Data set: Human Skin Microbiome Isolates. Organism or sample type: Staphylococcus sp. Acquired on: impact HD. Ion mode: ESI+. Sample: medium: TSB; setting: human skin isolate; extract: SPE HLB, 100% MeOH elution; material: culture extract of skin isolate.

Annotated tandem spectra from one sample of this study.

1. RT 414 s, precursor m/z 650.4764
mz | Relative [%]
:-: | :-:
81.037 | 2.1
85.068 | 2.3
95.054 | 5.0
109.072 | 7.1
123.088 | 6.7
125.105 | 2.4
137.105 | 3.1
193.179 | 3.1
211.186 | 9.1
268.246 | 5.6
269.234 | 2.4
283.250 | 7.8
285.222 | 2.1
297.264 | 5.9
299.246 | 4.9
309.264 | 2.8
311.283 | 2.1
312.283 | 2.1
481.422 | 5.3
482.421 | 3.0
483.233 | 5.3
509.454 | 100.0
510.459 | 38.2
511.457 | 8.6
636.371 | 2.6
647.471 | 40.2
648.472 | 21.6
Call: PE 29:0, C34H68NO8P, [M+H]+; phosphatidylethanolamine by its class-specific fragments.

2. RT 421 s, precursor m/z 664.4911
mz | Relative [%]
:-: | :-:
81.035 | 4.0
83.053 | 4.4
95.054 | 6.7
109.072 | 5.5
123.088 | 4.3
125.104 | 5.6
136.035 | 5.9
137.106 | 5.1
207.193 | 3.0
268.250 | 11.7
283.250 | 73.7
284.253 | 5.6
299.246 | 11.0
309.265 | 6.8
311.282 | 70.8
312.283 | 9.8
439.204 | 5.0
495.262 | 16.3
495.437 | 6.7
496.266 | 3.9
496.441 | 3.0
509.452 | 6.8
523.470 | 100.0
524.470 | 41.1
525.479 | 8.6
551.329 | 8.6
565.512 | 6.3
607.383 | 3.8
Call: [M+H]+ of PE 30:0, C35H70NO8P (rule-based lipid annotation).

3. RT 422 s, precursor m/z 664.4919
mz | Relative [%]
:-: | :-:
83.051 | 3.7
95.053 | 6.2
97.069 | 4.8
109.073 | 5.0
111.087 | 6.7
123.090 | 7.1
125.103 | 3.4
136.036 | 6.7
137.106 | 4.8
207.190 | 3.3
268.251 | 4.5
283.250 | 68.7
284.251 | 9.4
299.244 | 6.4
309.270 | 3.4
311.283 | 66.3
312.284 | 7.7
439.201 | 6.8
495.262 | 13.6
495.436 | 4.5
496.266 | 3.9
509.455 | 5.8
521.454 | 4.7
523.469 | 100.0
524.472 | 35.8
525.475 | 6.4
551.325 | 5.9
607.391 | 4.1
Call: Level 3: PE 30:0 | C35H70NO8P | [M+H]+. Sum composition; the individual chains are not resolved.
Fragment ions: 509.455 C32H61O4+

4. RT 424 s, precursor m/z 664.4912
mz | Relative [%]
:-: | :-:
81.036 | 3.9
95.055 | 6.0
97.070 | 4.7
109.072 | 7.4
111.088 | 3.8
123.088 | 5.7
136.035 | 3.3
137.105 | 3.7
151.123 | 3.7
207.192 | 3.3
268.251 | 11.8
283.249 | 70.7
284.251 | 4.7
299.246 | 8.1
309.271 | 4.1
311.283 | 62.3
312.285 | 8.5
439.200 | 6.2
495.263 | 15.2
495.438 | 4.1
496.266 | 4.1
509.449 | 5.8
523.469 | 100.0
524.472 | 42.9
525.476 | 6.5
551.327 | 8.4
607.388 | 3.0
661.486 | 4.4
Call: PE 30:0, C35H70NO8P, [M+H]+; phosphatidylethanolamine by its class-specific fragments.

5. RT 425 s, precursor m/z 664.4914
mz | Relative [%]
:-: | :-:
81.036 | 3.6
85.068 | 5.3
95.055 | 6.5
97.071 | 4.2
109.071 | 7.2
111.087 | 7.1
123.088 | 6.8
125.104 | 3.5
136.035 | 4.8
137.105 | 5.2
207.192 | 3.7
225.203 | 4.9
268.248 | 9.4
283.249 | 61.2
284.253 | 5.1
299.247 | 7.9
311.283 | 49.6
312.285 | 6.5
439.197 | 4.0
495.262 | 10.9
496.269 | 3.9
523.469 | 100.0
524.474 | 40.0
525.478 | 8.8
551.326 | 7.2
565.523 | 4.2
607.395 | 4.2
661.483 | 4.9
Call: phosphatidylethanolamine; PE 30:0; C35H70NO8P; [M+H]+.

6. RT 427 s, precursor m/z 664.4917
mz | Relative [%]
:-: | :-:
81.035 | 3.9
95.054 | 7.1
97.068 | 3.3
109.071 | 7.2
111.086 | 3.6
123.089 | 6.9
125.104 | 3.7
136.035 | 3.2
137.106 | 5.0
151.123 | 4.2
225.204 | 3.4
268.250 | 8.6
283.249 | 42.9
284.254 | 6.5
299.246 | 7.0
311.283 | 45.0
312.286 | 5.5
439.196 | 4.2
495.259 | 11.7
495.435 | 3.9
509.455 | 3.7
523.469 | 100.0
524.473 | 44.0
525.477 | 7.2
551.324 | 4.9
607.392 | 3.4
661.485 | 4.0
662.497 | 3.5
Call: Level 3: PE 30:0 | C35H70NO8P | [M+H]+.

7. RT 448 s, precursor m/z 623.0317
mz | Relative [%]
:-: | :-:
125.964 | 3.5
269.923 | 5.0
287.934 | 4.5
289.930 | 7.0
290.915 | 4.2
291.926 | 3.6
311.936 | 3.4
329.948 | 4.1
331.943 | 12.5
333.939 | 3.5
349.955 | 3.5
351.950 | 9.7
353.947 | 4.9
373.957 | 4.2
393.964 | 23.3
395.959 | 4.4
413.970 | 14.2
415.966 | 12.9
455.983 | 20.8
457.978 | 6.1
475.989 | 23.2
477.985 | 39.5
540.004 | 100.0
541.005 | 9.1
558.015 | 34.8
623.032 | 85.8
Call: Unknown.

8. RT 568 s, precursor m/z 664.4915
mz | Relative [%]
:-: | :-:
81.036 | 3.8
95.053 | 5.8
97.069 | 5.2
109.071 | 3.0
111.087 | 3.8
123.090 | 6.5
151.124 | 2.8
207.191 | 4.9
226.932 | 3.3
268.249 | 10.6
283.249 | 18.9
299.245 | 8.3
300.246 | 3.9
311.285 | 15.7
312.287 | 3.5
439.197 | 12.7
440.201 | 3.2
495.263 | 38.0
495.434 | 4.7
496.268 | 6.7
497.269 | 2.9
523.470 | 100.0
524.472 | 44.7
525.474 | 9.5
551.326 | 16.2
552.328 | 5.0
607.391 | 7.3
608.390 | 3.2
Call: phosphatidylethanolamine; PE 30:0; C35H70NO8P; [M+H]+.

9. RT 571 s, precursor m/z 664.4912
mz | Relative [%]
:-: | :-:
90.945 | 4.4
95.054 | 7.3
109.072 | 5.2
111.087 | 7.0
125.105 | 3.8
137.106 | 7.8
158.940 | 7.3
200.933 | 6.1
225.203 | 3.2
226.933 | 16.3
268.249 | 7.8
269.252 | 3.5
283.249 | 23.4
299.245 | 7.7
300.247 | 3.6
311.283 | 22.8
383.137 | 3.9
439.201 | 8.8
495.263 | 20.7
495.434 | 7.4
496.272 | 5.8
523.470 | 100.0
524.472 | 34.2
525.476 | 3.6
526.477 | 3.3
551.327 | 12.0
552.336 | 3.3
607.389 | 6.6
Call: Lipid: PE 30:0 (C35H70NO8P, [M+H]+).
Fragment ions: 523.470 C33H63O4+

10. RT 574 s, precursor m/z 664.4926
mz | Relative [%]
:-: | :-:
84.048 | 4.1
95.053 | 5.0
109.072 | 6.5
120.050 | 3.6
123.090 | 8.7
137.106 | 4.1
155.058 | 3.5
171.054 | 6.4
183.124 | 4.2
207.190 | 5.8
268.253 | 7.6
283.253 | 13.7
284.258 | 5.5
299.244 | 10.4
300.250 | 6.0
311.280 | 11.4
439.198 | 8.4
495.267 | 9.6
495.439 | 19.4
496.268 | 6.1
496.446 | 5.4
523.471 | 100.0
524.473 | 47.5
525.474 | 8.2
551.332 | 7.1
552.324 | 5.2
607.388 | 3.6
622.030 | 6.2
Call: [M+H]+ of PE 30:0, C35H70NO8P (rule-based lipid annotation).
Fragment ions: 495.439 C31H59O4+; 523.471 C33H63O4+

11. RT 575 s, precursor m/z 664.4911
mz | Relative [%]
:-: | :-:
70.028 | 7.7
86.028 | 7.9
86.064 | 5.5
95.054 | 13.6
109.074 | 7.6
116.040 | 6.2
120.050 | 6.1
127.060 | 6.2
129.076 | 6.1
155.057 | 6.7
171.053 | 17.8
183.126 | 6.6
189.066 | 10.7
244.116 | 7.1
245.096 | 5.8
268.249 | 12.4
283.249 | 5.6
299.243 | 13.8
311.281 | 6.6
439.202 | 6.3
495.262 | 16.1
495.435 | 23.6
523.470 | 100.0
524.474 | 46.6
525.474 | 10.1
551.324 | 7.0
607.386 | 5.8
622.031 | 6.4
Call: [M+H]+ of PE 30:0, C35H70NO8P (rule-based lipid annotation). Only the total of carbons and double bonds is known.
Fragment ions: 70.028 C3H4NO+; 171.053 C7H9NO4+•
